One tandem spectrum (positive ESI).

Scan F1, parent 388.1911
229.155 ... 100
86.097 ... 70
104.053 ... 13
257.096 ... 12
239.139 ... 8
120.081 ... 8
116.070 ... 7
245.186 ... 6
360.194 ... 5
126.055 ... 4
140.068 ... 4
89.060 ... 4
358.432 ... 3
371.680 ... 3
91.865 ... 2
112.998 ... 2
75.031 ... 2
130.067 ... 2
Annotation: Likely formula C17H29N3O5S ([M+H]+, ion C17H30N3O5S+). (p = 0.91). Retention time: 4.6 min.
Peaks:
- 86.097: C5H12N+
- 104.053: C4H10NS+
- 116.070: C5H10NO2+
- 120.081: C8H10N+
- 126.055: C6H8NO2+
- 229.155: C11H21N2O3+
- 239.139: C12H19N2O3+
- 245.186: C12H25N2O3+
- 257.096: C11H17N2O3S+
- 360.194: C16H30N3O4S+ (loss of CO)

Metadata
Organism or sample type: Escherichia coli
Mass spectrometer: Q Exactive
Preparation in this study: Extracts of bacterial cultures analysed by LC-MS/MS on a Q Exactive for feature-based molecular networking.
Strain: Nissle
Study: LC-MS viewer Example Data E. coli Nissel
